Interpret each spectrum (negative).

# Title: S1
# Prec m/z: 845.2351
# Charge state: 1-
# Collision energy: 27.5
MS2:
81.0346 | 5 "C5H5O-" / 95.0503 | 6 "C6H7O-" / 123.0451 | 9 "C7H7O2-" / 125.0244 | 12 "C6H5O3-" / 137.0608 | 9 "C8H9O2-" / 167.0349 | 30 "C8H7O4-"
179.0348 | 8 "C9H7O4-" / 191.0351 | 9 "C10H7O4-" / 191.0561 | 18 "C7H11O6-" / 209.0454 | 100 "C10H9O5-" / 210.0487 | 5 / 233.0452 | 20 "C12H9O5-"
251.0560 | 5 "C12H11O6-" / 371.0980 | 81 / 372.1020 | 7 / 491.1403 | 56 "C20H27O14-" / 492.1443 | 6
Interpretation: The ion is C36H45O23-.

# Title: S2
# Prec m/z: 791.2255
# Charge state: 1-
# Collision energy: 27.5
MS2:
81.0346 | 4 "C5H5O-" / 95.0502 | 5 "C6H7O-" / 123.0453 | 9 "C7H7O2-" / 125.0244 | 12 "C6H5O3-" / 137.0245 | 5 "C7H5O3-" / 137.0608 | 9 "C8H9O2-"
167.0349 | 26 "C8H7O4-" / 179.0349 | 5 "C9H7O4-" / 191.0349 | 8 "C10H7O4-" / 205.0503 | 4 "C11H9O4-" / 209.0454 | 100 "C10H9O5-" / 210.0488 | 6
233.0453 | 22 "C12H9O5-" / 251.0560 | 6 "C12H11O6-" / 371.0980 | 81 / 372.1012 | 8 / 491.1405 | 52 "C20H27O14-" / 492.1443 | 6
Interpretation: The ion is C33H43O22-.

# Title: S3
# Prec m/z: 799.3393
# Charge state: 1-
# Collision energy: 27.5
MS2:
59.0138 | 100 "C2H3O2-" / 71.0138 | 8 "C3H3O2-" / 85.0295 | 4 "C4H5O2-" / 101.0244 | 8 "C4H5O3-" / 313.1656 | 10 "C16H25O6-" / 355.1756 | 5
Interpretation: The ion is C38H55O18-.

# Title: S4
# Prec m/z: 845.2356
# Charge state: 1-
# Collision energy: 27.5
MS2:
83.0137 | 7 "C4H3O2-" / 123.0453 | 15 "C7H7O2-" / 125.0245 | 8 "C6H5O3-" / 135.0455 | 5 "C8H7O2-" / 139.0400 | 7 "C7H7O3-" / 167.0350 | 23 "C8H7O4-"
179.0350 | 7 "C9H7O4-" / 209.0454 | 41 "C10H9O5-" / 221.0455 | 10 "C11H9O5-" / 239.0556 | 13 / 251.0560 | 100 "C12H11O6-" / 252.0595 | 5
281.0668 | 63 "C13H13O7-" / 311.0771 | 16 "C14H15O8-" / 353.0880 | 8 "C16H17O9-" / 371.0982 | 46 "C16H19O10-" / 491.1406 | 81 "C20H27O14-" / 492.1447 | 9
Interpretation: The ion is C36H45O23-.

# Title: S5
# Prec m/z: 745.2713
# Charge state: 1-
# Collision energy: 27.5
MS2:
121.0295 | 12 "C7H5O2-" / 122.0375 | 17 "C7H6O2-•" / 135.0452 | 9 "C8H7O2-" / 136.0166 | 21 "C7H4O3-•" / 149.0244 | 28 "C8H5O3-" / 150.0322 | 97 "C8H6O3-•"
151.0402 | 25 "C8H7O3-" / 165.0556 | 100 "C9H9O3-" / 166.0270 | 17 "C8H6O4-•" / 181.0506 | 20 "C9H9O4-" / 191.0557 | 8 "C7H11O6-" / 195.0661 | 65 "C10H11O4-"
357.1340 | 9 "C20H21O6-" / 387.1448 | 49 "C21H23O7-" / 535.1970 | 59 "C30H31O9-" / 536.2007 | 12 / 583.2182 | 50 "C31H35O11-" / 584.2220 | 10
Interpretation: C37H45O16-; most likely C37H46O16 as [M-H]-. No structure assigned. Class: Lignan glycosides.

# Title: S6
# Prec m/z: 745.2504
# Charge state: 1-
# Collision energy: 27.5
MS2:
61.9883 | 6 / 109.0296 | 10 "C6H5O2-" / 125.0244 | 4 "C6H5O3-" / 136.0166 | 28 "C7H4O3-•" / 137.0246 | 23 "C7H5O3-" / 151.0401 | 23 "C8H7O3-"
187.0399 | 7 "C11H7O3-" / 343.1184 | 20 "C19H19O6-" / 371.1133 | 100 "C20H19O7-" / 372.1170 | 10
Interpretation: C40H41O14-; most likely C40H42O14 as [M-H]-. No structure assigned.

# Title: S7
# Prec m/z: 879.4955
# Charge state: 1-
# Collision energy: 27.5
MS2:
71.0138 | 17 "C3H3O2-" / 89.0244 | 12 "C3H5O3-" / 97.0293 | 5 "C5H5O2-" / 99.0088 | 12 "C4H3O3-" / 101.0245 | 11 "C4H5O3-" / 113.0244 | 6 "C5H5O3-"
125.0970 | 6 "C8H13O-" / 163.1129 | 8 "C11H15O-" / 171.1027 | 8 "C9H15O3-" / 181.1235 | 10 "C11H17O2-" / 199.1338 | 9 "C11H19O3-" / 207.1025 | 26 "C12H15O3-"
225.1131 | 35 "C12H17O4-" / 243.1233 | 7 / 255.2328 | 55 "C16H31O2-" / 397.1348 | 10 "C15H25O12-" / 861.4842 | 14 / 879.4956 | 100 "C43H75O18- (precursor)"
Interpretation: C43H75O18-; most likely C43H76O18 as [M-H]-. No structure assigned.

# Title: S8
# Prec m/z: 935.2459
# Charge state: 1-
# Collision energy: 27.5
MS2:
151.0037 | 7 / 243.0297 | 4 "C13H7O5-" / 255.0297 | 15 / 271.0247 | 28 / 300.0275 | 58 "C15H8O7-•" / 301.0348 | 23
609.1458 | 100 "C27H29O16-" / 610.1491 | 10
Interpretation: The ion is C42H47O24-.

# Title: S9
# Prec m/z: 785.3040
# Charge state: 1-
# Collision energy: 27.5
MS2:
59.0138 | 18 "C2H3O2-" / 71.0138 | 19 "C3H3O2-" / 73.0294 | 7 "C3H5O2-" / 85.0295 | 12 "C4H5O2-" / 89.0245 | 6 "C3H5O3-" / 106.0662 | 7 "C7H8N-"
113.0243 | 6 "C5H5O3-" / 134.0612 | 43 "C8H8NO-" / 213.1028 | 11 / 267.1138 | 9 "C16H15N2O2-" / 327.1348 | 7 "C18H19N2O4-" / 340.1451 | 15
356.1391 | 7 / 384.1335 | 10 "C20H20N2O6-•" / 398.1502 | 10 "C21H22N2O6-•" / 753.2772 | 100 "C40H41N4O11- (CH4O lost)" / 754.2806 | 25 / 785.3034 | 96 "C41H45N4O12- (precursor)"
Interpretation: C41H45N4O12-; most likely C41H46N4O12 as [M-H]-. No structure assigned.
Possible structures for C41H46N4O12 [M-H]- (probability): C=CC1=C(C)C(=Cc2[nH]c(C3c4[nH]c(Cc5[nH]c(C=O)c(C)c5C=C)c(C)c4C(=O)C3C(=O)OC)c(CCC(=O)OC3OC(CO)C(O)C(O)C3O)c2C)NC1=O (in silico) 0.10; none of these 0.90

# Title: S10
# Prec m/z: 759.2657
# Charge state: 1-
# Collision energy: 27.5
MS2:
61.9883 | 5 / 95.0139 | 20 "C5H3O2-" / 109.0296 | 6 "C6H5O2-" / 121.0296 | 5 "C7H5O2-" / 123.0089 | 100 / 136.0166 | 60 "C7H4O3-•"
151.0401 | 47 "C8H7O3-" / 162.0322 | 7 / 177.0196 | 6 "C9H5O4-" / 177.0556 | 11 "C10H9O3-" / 193.0503 | 5 "C10H9O4-" / 343.1184 | 5 "C19H19O6-"
357.1342 | 19 "C20H21O6-" / 371.1133 | 54 "C20H19O7-" / 372.1178 | 7 / 480.1426 | 7 / 729.2549 | 62 "C40H41O13- (CH2O lost)" / 730.2585 | 18
Interpretation: C41H43O14-; most likely C41H44O14 as [M-H]-. No structure assigned.
Possible structures for C41H44O14 [M-H]- (probability): Zanthpodocarpin B, COc1cc(C2OCC3C(c4ccc(OC56OCOC5=CC(=O)C(C5OCC7C(c8ccc(OC)c(OC)c8)OCC75)C6O)c(OC)c4)OCC23)ccc1O 0.15; none of these 0.85

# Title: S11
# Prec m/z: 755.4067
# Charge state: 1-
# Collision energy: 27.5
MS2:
59.0138 | 71 "C2H3O2-" / 71.0138 | 46 "C3H3O2-" / 73.0295 | 12 "C3H5O2-" / 83.0139 | 7 "C4H3O2-" / 85.0294 | 24 "C4H5O2-" / 89.0244 | 13 "C3H5O3-"
101.0244 | 27 "C4H5O3-" / 113.0245 | 21 "C5H5O3-" / 161.0455 | 5 "C6H9O5-" / 191.0560 | 10 "C7H11O6-" / 345.3014 | 6 "C20H41O4-" / 507.3523 | 8
651.3956 | 100 "C32H59O13-" / 652.3986 | 21 / 669.4066 | 64 "C32H61O14- (C3H2O3 lost)" / 670.4100 | 13 / 711.4171 | 41 "C34H63O15- (CO2 lost)" / 712.4189 | 10
Interpretation: C35H63O17-; most likely C35H64O17 as [M-H]-. No structure assigned.

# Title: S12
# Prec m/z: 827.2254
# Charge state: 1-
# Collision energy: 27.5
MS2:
131.0715 | 4 "C6H11O3-" / 151.0035 | 9 / 166.0272 | 5 / 178.9983 | 4 / 181.0507 | 8 "C9H9O4-" / 243.0295 | 5
255.0299 | 18 / 271.0247 | 36 / 300.0274 | 72 "C15H8O7-•" / 301.0345 | 30 / 417.1553 | 16 "C22H25O8-" / 609.1458 | 100 "C27H29O16-"
610.1487 | 15
Interpretation: The ion is C36H43O22-.

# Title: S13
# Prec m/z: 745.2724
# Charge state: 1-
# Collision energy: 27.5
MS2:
59.0138 | 96 "C2H3O2-" / 71.0139 | 78 "C3H3O2-" / 85.0296 | 23 "C4H5O2-" / 89.0245 | 100 "C3H5O3-" / 101.0245 | 38 "C4H5O3-" / 113.0246 | 28 "C5H5O3-"
119.0352 | 38 "C4H7O4-" / 136.0168 | 21 "C7H4O3-•" / 150.0324 | 56 "C8H6O3-•" / 151.0402 | 21 "C8H7O3-" / 162.0324 | 43 "C9H6O3-•" / 165.0559 | 65 "C9H9O3-"
166.0274 | 18 "C8H6O4-•" / 177.0558 | 32 "C10H9O3-" / 179.0562 | 24 "C6H11O6-" / 181.0507 | 18 "C9H9O4-" / 195.0663 | 68 "C10H11O4-" / 387.1456 | 27 "C21H23O7-"
Interpretation: C37H45O16-; most likely C37H46O16 as [M-H]-. No structure assigned. Class: Lignan glycosides.

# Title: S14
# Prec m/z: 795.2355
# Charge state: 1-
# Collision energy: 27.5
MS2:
59.0138 | 92 "C2H3O2-" / 71.0138 | 54 "C3H3O2-" / 73.0294 | 26 "C3H5O2-" / 83.0138 | 16 "C4H3O2-" / 84.0216 | 19 / 85.0294 | 32 "C4H5O2-"
99.0088 | 24 "C4H3O3-" / 101.0244 | 45 "C4H5O3-" / 108.0217 | 25 "C6H4O2-•" / 113.0244 | 42 "C5H5O3-" / 121.0296 | 21 "C7H5O2-" / 143.0349 | 22 "C6H7O4-"
161.0457 | 33 "C6H9O5-" / 203.0559 | 15 "C8H11O6-" / 305.0877 | 48 "C12H17O9-" / 323.0979 | 78 / 365.1086 | 53 "C14H21O11-" / 385.1291 | 100 "C21H21O7-"
Interpretation: The ion is C36H43O20-.

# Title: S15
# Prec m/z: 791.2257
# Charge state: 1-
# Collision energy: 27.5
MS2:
81.0346 | 5 "C5H5O-" / 95.0504 | 5 "C6H7O-" / 123.0453 | 8 "C7H7O2-" / 125.0245 | 12 "C6H5O3-" / 137.0244 | 4 "C7H5O3-" / 137.0608 | 9 "C8H9O2-"
167.0350 | 29 "C8H7O4-" / 191.0351 | 8 "C10H7O4-" / 205.0508 | 5 "C11H9O4-" / 209.0456 | 100 "C10H9O5-" / 210.0489 | 5 / 233.0454 | 19 "C12H9O5-"
251.0557 | 4 / 371.0982 | 80 "C16H19O10-" / 372.1021 | 8 / 491.1406 | 50 "C20H27O14-" / 492.1440 | 6
Interpretation: The ion is C33H43O22-.

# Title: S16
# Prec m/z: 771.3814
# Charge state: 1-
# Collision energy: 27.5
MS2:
59.0138 | 100 "C2H3O2-" / 71.0138 | 69 "C3H3O2-" / 85.0295 | 17 "C4H5O2-" / 89.0244 | 77 "C3H5O3-" / 93.0346 | 8 "C6H5O-" / 95.0138 | 7 "C5H3O2-"
101.0244 | 31 "C4H5O3-" / 113.0245 | 27 "C5H5O3-" / 119.0350 | 27 "C4H7O4-" / 143.0350 | 10 "C6H7O4-" / 161.0455 | 14 "C6H9O5-" / 179.0560 | 65 "C6H11O6-"
191.0560 | 23 "C7H11O6-" / 271.0243 | 9 / 300.0270 | 18 / 301.0348 | 12 / 367.1029 | 8 / 609.1448 | 17
Interpretation: The ion is C38H59O16-.

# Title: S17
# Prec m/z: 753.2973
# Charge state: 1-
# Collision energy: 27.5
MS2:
57.0344 | 15 "C3H5O-" / 59.0138 | 32 "C2H3O2-" / 71.0138 | 7 "C3H3O2-" / 161.0244 | 33 "C9H5O3-" / 176.0478 | 20 "C10H8O3-•" / 179.0349 | 59 "C9H7O4-"
191.0714 | 9 "C11H11O3-" / 194.0583 | 60 "C10H10O4-•" / 205.1232 | 9 "C13H17O2-" / 207.1025 | 35 "C12H15O3-" / 209.0818 | 100 "C11H13O4-" / 223.1338 | 18 "C13H19O3-"
249.1137 | 7 "C14H17O4-" / 267.1236 | 8 "C14H19O5-" / 411.1657 | 19 "C20H27O9-" / 543.2078 | 8 "C25H35O13-" / 621.2574 | 7 "C31H41O13-" / 753.2971 | 26 "C36H49O17- (precursor)"
Interpretation: Best ion formula, uncertain: C36H49O17-.

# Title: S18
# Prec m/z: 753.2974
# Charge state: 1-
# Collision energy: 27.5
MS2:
67.0189 | 5 "C4H3O-" / 85.0295 | 5 "C4H5O2-" / 87.0087 | 6 "C3H3O3-" / 93.0346 | 31 "C6H5O-" / 111.0452 | 4 "C6H7O2-" / 134.0375 | 11 "C8H6O2-•"
173.0455 | 19 "C7H9O5-" / 191.0562 | 100 "C7H11O6-" / 193.0505 | 7 "C10H9O4-" / 367.1032 | 43 "C17H19O9-"
Interpretation: Best ion formula, uncertain: C36H49O17-.

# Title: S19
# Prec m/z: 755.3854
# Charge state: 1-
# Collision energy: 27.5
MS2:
59.0138 | 46 "C2H3O2-" / 61.9883 | 16 / 71.0138 | 23 "C3H3O2-" / 73.0294 | 8 "C3H5O2-" / 85.0295 | 20 "C4H5O2-" / 101.0244 | 12 "C4H5O3-"
111.0453 | 5 "C6H7O2-" / 113.0246 | 8 "C5H5O3-" / 161.0455 | 6 "C6H9O5-" / 533.3123 | 14 "C30H45O8-" / 695.3643 | 100 "C36H55O13- (C2H4O2 lost)" / 696.3677 | 25
Interpretation: The ion is C38H59O15-.

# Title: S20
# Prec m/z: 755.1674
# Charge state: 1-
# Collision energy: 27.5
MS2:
286.0119 | 6 / 287.0195 | 14 / 315.0144 | 39 / 329.0301 | 8 "C16H9O8-" / 330.0378 | 52 "C16H10O8-•" / 331.0413 | 5
345.0613 | 100 "C17H13O8-" / 346.0647 | 10 / 507.1151 | 5 / 549.1249 | 23
Interpretation: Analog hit: Spinacetin 3-gentiobioside | COc1cc(-c2oc3cc(O)c(OC)c(O)c3c(=O)c2OC2OC(COC3OC(CO)C(O)C(O)C3O)C(O)C(O)C2O)ccc1O | [M-H]- | delta +86.0004 | +C3H2O3. Ion C32H35O21-, neutral C32H36O21. The scaffold is a hypothesis.

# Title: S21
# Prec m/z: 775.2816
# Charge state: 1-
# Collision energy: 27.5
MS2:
59.0138 | 100 "C2H3O2-" / 61.9883 | 13 / 71.0138 | 82 "C3H3O2-" / 85.0294 | 18 "C4H5O2-" / 89.0244 | 99 "C3H5O3-" / 101.0244 | 44 "C4H5O3-"
113.0245 | 40 "C5H5O3-" / 119.0351 | 36 "C4H7O4-" / 150.0323 | 27 "C8H6O3-•" / 162.0323 | 36 "C9H6O3-•" / 165.0557 | 22 "C9H9O3-" / 166.0271 | 22 "C8H6O4-•"
177.0556 | 27 "C10H9O3-" / 179.0563 | 29 "C6H11O6-" / 181.0505 | 21 "C9H9O4-" / 195.0661 | 27 "C10H11O4-" / 417.1568 | 12 "C22H25O8-" / 577.2100 | 14 "C32H33O10-"
Interpretation: The ion is C38H47O17-.

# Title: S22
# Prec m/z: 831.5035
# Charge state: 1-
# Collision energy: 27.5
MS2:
78.9591 | 79 "O3P-" / 96.9696 | 17 "H2O4P-" / 152.9959 | 20 "C3H6O5P-" / 223.0013 | 8 "C6H8O7P-" / 241.0118 | 33 "C6H10O8P-" / 255.2329 | 56 "C16H31O2-"
256.2361 | 4 / 277.2171 | 34 "C18H29O2-" / 278.2203 | 4 / 391.2259 | 7 "C19H36O6P-" / 553.2773 | 5 / 831.5027 | 100 "C43H76O13P- (precursor)"
Interpretation: phosphatidylinositol; PI 16:0_18:3; C43H77O13P; [M-H]-.

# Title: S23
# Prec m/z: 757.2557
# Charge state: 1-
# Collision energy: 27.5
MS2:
59.0138 | 21 "C2H3O2-" / 71.0138 | 17 "C3H3O2-" / 73.0295 | 5 "C3H5O2-" / 89.0244 | 24 "C3H5O3-" / 99.0087 | 9 "C4H3O3-" / 101.0244 | 10 "C4H5O3-"
119.0502 | 88 "C8H7O-" / 149.0456 | 7 "C5H9O5-" / 163.0400 | 57 "C9H7O3-" / 191.0563 | 7 "C7H11O6-" / 325.0927 | 8 "C15H17O8-" / 431.1555 | 100 "C19H27O11-"
432.1590 | 12
Interpretation: The ion is C34H45O19-.

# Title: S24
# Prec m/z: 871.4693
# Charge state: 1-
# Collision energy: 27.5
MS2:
71.0138 | 13 "C3H3O2-" / 85.0295 | 9 "C4H5O2-" / 101.0246 | 7 "C4H5O3-" / 113.0246 | 5 "C5H5O3-" / 150.0688 | 4 / 163.0764 | 100 "C10H11O2-"
461.3637 | 12 "C29H49O4-" / 605.4056 | 48 "C35H57O8-" / 606.4094 | 5 / 623.4159 | 61 "C35H59O9-" / 624.4195 | 10 / 665.4266 | 50 "C37H61O10-"
666.4301 | 9 / 767.4592 | 5 "C41H67O13-"
Interpretation: C44H71O17-; most likely C44H72O17 as [M-H]-. No structure assigned.

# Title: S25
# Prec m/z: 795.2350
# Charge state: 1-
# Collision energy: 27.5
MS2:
59.0138 | 40 "C2H3O2-" / 71.0138 | 34 "C3H3O2-" / 84.0217 | 11 / 85.0295 | 22 "C4H5O2-" / 89.0244 | 11 "C3H5O3-" / 99.0087 | 22 "C4H3O3-"
101.0244 | 11 "C4H5O3-" / 108.0217 | 18 "C6H4O2-•" / 113.0245 | 24 "C5H5O3-" / 121.0296 | 15 "C7H5O2-" / 125.0244 | 10 "C6H5O3-" / 136.0166 | 11 "C7H4O3-•"
137.0245 | 14 "C7H5O3-" / 143.0350 | 30 "C6H7O4-" / 161.0455 | 10 "C6H9O5-" / 365.1089 | 18 "C14H21O11-" / 385.1292 | 100 "C21H21O7-" / 386.1323 | 11
Interpretation: The ion is C36H43O20-.

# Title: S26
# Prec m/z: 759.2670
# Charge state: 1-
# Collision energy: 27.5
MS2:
95.0138 | 15 "C5H3O2-" / 121.0296 | 11 "C7H5O2-" / 123.0089 | 79 / 123.0453 | 17 "C7H7O2-" / 136.0166 | 100 "C7H4O3-•" / 138.0322 | 17 "C7H6O3-•"
151.0401 | 97 "C8H7O3-" / 161.0244 | 14 "C9H5O3-" / 162.0323 | 40 "C9H6O3-•" / 163.0401 | 15 "C9H7O3-" / 177.0556 | 54 "C10H9O3-" / 193.0505 | 25 "C10H9O4-"
356.1264 | 49 "C20H20O6-•" / 357.1340 | 80 / 371.1133 | 73 "C20H19O7-" / 372.1177 | 11 / 729.2551 | 61 "C40H41O13- (CH2O lost)" / 730.2582 | 17
Interpretation: C41H43O14-; most likely C41H44O14 as [M-H]-. No structure assigned.
Possible structures for C41H44O14 [M-H]- (probability): Zanthpodocarpin B, COc1cc(C2OCC3C(c4ccc(OC56OCOC5=CC(=O)C(C5OCC7C(c8ccc(OC)c(OC)c8)OCC75)C6O)c(OC)c4)OCC23)ccc1O 0.15; none of these 0.85

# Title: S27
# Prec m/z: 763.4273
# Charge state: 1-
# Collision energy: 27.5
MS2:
59.0138 | 13 "C2H3O2-" / 71.0138 | 14 "C3H3O2-" / 72.9930 | 3 "C2HO3-" / 75.0088 | 4 "C2H3O3-" / 83.0139 | 3 "C4H3O2-" / 85.0295 | 10 "C4H5O2-"
89.0245 | 6 "C3H5O3-" / 95.0138 | 5 "C5H3O2-" / 99.0088 | 5 "C4H3O3-" / 111.0088 | 5 "C5H3O3-" / 113.0245 | 7 "C5H5O3-" / 139.0036 | 3
453.3389 | 2 "C30H45O3-" / 455.3525 | 5 / 483.3488 | 2 "C31H47O4-" / 551.3755 | 3 "C35H51O5-" / 569.3854 | 2 "C35H53O6-" / 763.4271 | 100 "C41H63O13- (precursor)"
Interpretation: [M-H]- of Momordin Ic (C41H64O13); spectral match. CC1(C)CCC2(C(=O)O)CCC3(C)C(=CCC4C5(C)CCC(OC6OC(C(=O)O)C(O)C(OC7OCC(O)C(O)C7O)C6O)C(C)(C)C5CCC43C)C2C1 A positional isomer or stereoisomer could give the same spectrum.

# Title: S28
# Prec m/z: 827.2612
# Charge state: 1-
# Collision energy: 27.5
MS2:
137.0245 | 7 "C7H5O3-" / 151.0037 | 11 / 166.0271 | 41 "C8H6O4-•" / 181.0506 | 63 "C9H9O4-" / 300.0277 | 8 / 387.1084 | 9 "C20H19O8-"
402.1315 | 8 / 417.1552 | 100 "C22H25O8-" / 418.1584 | 12 / 609.1444 | 7
Interpretation: C37H47O21-; most likely C37H48O21 as [M-H]-. No structure assigned.
Possible structures for C37H48O21 [M-H]- (probability): COc1cc(C2OCC3C(c4cc(OC)c(OC5OC(COC(=O)CC(=O)O)C(O)C(O)C5O)c(OC)c4)OCC23)cc(OC)c1OC1OC(CO)C(O)C(O)C1O (in silico) 0.15; none of these 0.85

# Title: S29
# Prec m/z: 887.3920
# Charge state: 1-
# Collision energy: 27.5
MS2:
71.0138 | 14 "C3H3O2-" / 85.0295 | 5 "C4H5O2-" / 89.0245 | 9 "C3H5O3-" / 101.0245 | 10 "C4H5O3-" / 113.0246 | 6 "C5H5O3-" / 443.1922 | 100 "C21H31O10-"
444.1956 | 8
Interpretation: The ion is C42H63O20-.

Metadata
Species named by the depositors: Zanthoxylum armatum
Acquired on: Q Exactive
Dataset: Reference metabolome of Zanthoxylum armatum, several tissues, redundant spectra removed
